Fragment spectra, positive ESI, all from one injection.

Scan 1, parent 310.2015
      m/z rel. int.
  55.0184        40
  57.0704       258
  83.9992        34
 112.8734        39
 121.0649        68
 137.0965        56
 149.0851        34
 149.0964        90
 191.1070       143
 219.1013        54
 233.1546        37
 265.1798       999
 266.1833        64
Assigned ions: 265.1798 C16H25O3+, 191.1070 C12H15O2+, 149.0964 C10H13O+, 57.0704 C4H9+. Ion formula C17H28NO4+; adduct and structure open. Confidence 1.00. Eluted at 5.6 min.

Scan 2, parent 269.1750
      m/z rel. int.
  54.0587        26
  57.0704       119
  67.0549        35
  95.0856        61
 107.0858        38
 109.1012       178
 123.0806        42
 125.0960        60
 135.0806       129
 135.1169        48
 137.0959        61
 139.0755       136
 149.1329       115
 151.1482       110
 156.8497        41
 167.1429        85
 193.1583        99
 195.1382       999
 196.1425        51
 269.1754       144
Assigned ions: 195.1382 C12H19O2+, 139.0755 C8H11O2+, 109.1012 C8H13+. Ion C15H25O4+, likely [M+H]+ of C15H24O4; structure open. Confidence 0.85. Eluted at 5.7 min.

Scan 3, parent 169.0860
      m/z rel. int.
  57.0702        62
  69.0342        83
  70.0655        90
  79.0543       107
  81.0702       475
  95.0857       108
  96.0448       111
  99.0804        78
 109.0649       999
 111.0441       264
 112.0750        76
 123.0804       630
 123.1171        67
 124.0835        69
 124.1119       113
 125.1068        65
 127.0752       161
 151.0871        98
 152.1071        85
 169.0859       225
Assigned ions: 127.0752 C7H11O2+, 123.0804 C8H11O+, 111.0441 C6H7O2+, 109.0649 C7H9O+, 95.0857 C7H11+, 81.0702 C6H9+. Ion C9H13O3+, likely [M+H]+ of C9H12O3; structure open. Confidence 0.93. Eluted at 5.9 min.
Candidates for C9H12O3 [M+H]+, with the chance of each: 3-methyl-2-(3-oxobutyl)-2H-furan-5-one, CC(=O)CCC1OC(=O)C=C1C, p=40% | 3,5-dimethyl-5-(2-oxopropyl)furan-2-one, CC(=O)CC1(C)C=C(C)C(=O)O1, p=10% | CC(=O)CCC1=C(C)COC1=O (in silico), p=5% | something else, p=45%

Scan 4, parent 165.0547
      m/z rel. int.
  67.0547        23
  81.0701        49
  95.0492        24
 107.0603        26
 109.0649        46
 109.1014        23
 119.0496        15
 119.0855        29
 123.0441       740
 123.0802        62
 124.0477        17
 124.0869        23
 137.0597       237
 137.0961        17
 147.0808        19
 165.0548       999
Fragment formulas: 137.0597 C8H9O2+, 123.0441 C7H7O2+. Ion formula C9H9O3+; adduct and structure open. Confidence 1.00. Eluted at 6.1 min.

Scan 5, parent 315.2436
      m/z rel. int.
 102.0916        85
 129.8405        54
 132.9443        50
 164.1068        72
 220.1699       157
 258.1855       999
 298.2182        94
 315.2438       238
Peaks explained: 258.1855 C17H24NO+, 220.1699 C14H22NO+, 164.1068 C10H14NO+, 102.0916 C5H12NO+. Ion formula probably C20H31N2O+. Confidence 0.88. Eluted at 6.1 min.

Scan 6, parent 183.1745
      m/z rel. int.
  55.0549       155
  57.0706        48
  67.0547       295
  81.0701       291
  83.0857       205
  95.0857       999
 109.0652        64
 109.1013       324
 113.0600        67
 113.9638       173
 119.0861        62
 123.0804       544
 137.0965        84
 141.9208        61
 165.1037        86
Ion C12H23O+, likely [M+H]+ of C12H22O; structure open. Confidence 0.92. Eluted at 6.3 min.

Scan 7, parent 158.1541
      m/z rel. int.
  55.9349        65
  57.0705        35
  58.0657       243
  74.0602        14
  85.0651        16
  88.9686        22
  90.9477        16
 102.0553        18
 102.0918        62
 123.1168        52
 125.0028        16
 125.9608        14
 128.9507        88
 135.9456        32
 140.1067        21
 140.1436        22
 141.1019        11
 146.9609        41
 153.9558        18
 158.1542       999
Main product ions: 102.0918 C5H12NO+, 58.0657 C3H8N+. Ion C9H20NO+, likely [M+H]+ of C9H19NO; structure open. Confidence 0.97. Eluted at 6.3 min.
Candidates for C9H19NO [M+H]+, with the chance of each: 2,2,6,6-Tetramethyl-4-piperidinol, CC1(C)CC(O)CC(C)(C)N1, p=49% | 6-ethyl-2,2-dimethylpiperidin-4-ol, CCC1CC(O)CC(C)(C)N1, p=7% | 2,2,4,6-tetramethylpiperidin-4-ol, CC1CC(C)(O)CC(C)(C)N1, p=4% | something else, p=40%

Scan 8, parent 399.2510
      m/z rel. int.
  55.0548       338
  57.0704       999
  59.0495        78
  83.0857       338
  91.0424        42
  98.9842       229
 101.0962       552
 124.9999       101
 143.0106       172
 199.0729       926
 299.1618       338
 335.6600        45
Fragments: 199.0729 C6H16O5P+, 57.0704 C4H9+. [M+H]+ of C18H39O7P: Tri(butoxyethyl)phosphate, CCCCOCCOP(=O)(OCCOCCCC)OCCOCCCC. Likely class: Organic phosphoric acids and derivatives. Confidence 0.97. Eluted at 6.5 min.
Candidates for C18H39O7P [M+H]+, with the chance of each: Tri(butoxyethyl)phosphate, CCCCOCCOP(=O)(OCCOCCCC)OCCOCCCC, p=97% | something else, p=3%

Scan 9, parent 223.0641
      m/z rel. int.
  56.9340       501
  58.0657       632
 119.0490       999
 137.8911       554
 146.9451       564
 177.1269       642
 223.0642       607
Unassigned. Eluted at 6.8 min.

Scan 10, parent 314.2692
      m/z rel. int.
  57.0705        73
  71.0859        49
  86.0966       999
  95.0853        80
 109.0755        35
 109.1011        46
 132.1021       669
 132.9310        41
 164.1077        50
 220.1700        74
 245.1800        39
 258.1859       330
Fragment formulas: 132.1021 C6H14NO2+, 95.0853 C7H11+, 86.0966 C5H12N+, 57.0705 C4H9+. Ion C18H36NO3+, likely [M+H]+ of C18H35NO3; structure open. Likely class: Carboxylic acids and derivatives. Confidence 0.95. Eluted at 6.8 min.
Candidates for C18H35NO3 [M+H]+, with the chance of each: 2-(dodecanoylamino)-4-methylpentanoic acid, CCCCCCCCCCCC(=O)NC(CC(C)C)C(=O)O, p=30% | something else, p=70%

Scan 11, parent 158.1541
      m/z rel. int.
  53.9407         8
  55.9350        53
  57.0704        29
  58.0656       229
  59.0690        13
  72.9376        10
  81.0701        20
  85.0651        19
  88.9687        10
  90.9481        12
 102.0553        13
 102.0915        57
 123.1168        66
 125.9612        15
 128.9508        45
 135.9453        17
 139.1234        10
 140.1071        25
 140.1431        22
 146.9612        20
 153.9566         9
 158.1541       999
Assigned ions: 123.1168 C9H15+, 102.0915 C5H12NO+, 58.0656 C3H8N+. Ion C9H20NO+, likely [M+H]+ of C9H19NO; structure open. Confidence 0.96. Eluted at 6.9 min.
Candidates for C9H19NO [M+H]+, with the chance of each: 2,2,6,6-Tetramethyl-4-piperidinol, CC1(C)CC(O)CC(C)(C)N1, p=49% | 6-ethyl-2,2-dimethylpiperidin-4-ol, CCC1CC(O)CC(C)(C)N1, p=7% | 2,2,4,6-tetramethylpiperidin-4-ol, CC1CC(C)(O)CC(C)(C)N1, p=4% | something else, p=40%

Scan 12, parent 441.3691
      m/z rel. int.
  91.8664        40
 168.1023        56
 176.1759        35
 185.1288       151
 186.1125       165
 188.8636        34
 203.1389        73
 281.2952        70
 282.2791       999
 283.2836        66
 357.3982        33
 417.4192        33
Peaks explained: 282.2791 C18H36NO+, 203.1389 C9H19N2O3+, 186.1125 C9H16NO3+, 185.1288 C9H17N2O2+. Ion formula probably C25H49N2O4+. Confidence 0.69. Eluted at 7.1 min.

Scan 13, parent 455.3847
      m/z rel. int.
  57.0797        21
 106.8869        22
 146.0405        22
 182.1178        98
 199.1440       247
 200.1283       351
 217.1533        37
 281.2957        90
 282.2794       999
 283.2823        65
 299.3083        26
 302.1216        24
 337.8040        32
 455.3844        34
Main product ions: 282.2794 C18H36NO+, 281.2957 C18H37N2+, 200.1283 C10H18NO3+, 199.1440 C10H19N2O2+, 182.1178 C10H16NO2+. Ion C26H51N2O4+, likely [M+H]+ of C26H50N2O4; structure open. Likely class: Fatty Acyls. Confidence 0.97. Eluted at 7.2 min.

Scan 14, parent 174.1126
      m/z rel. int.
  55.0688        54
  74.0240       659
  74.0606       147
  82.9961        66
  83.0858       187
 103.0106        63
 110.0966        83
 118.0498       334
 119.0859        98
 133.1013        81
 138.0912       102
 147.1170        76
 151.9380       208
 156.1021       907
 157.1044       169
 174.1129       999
Main product ions: 156.1021 C8H14NO2+, 118.0498 C4H8NO3+, 83.0858 C6H11+, 74.0240 C2H4NO2+. Ion C8H16NO3+, likely [M+H]+ of C8H15NO3; structure open. Confidence 0.93. Eluted at 7.4 min.

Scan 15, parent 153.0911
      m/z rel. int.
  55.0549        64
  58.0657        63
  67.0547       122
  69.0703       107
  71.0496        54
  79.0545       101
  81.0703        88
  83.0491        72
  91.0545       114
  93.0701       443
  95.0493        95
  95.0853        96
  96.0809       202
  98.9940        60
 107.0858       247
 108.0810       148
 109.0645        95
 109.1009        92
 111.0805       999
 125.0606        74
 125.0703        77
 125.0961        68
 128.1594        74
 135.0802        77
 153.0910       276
Assigned ions: 111.0805 C7H11O+, 93.0701 C7H9+. Ion formula C9H13O2+; adduct and structure open. Confidence 1.00. Eluted at 7.6 min.
Candidates for C9H12O2 [M+H]+, with the chance of each: 2-Propenyl 2,4-hexadienoate, C=CCOC(=O)C=CC=CC, p=9% | [(2Z,4Z)-hepta-2,4,6-trienyl] acetate, C=CC=CC=CCOC(C)=O, p=3% | something else, p=88%

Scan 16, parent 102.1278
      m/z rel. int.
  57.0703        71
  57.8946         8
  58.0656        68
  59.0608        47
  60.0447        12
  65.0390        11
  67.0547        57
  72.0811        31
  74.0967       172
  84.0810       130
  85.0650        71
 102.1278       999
Fragments: 74.0967 C4H12N+, 58.0656 C3H8N+, 57.0703 C4H9+. Ion C6H16N+, likely [M+H]+ of C6H15N; structure open. Likely class: Organonitrogen compounds. Confidence 0.92. Eluted at 7.6 min.
Candidates for C6H15N [M+H]+, with the chance of each: Triethylamine, CCN(CC)CC, p=38% | N,N-dimethylbutylamine, CCCCN(C)C, p=3% | something else, p=59%

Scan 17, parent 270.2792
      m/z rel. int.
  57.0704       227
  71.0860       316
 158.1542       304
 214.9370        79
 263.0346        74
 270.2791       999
Peaks explained: 158.1542 C9H20NO+, 71.0860 C5H11+, 57.0704 C4H9+. Ion C17H36NO+, likely [M+H]+ of C17H35NO; structure open. Confidence 0.96. Eluted at 7.8 min.
Candidates for C17H35NO [M+H]+, with the chance of each: N,N-bis(2-ethylhexyl)formamide, CCCCC(CC)CN(C=O)CC(CC)CCCC, p=28% | N,N-dioctylformamide, CCCCCCCCN(C=O)CCCCCCCC, p=6% | N-octylnonanamide, CCCCCCCCNC(=O)CCCCCCCC, p=4% | something else, p=62%

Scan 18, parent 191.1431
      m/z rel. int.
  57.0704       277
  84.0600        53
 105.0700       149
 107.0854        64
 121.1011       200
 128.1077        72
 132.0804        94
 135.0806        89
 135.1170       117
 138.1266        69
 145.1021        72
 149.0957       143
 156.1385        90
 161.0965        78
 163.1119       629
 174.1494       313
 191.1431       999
Assigned ions: 163.1119 C11H15O+, 121.1011 C9H13+, 105.0700 C8H9+, 57.0704 C4H9+. Ion formula C13H19O+; adduct and structure open. Confidence 0.96. Eluted at 8.0 min.

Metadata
Species: Pseudomonas psychrophila
Acquired on: Q Exactive
Study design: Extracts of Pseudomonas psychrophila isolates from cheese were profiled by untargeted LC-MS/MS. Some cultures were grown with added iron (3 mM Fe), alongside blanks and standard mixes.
Preparation in this study: Bacterial SPE extracts; C18 reversed-phase UHPLC, Thermo Q Exactive, positive polarity LC-MS/MS.
Dose: 3 mM
Treatment: 3 mM iron added
Method: C18 RP, positive, Q Exactive
Project: Pseudomonas psychrophila strain JB418 W and M
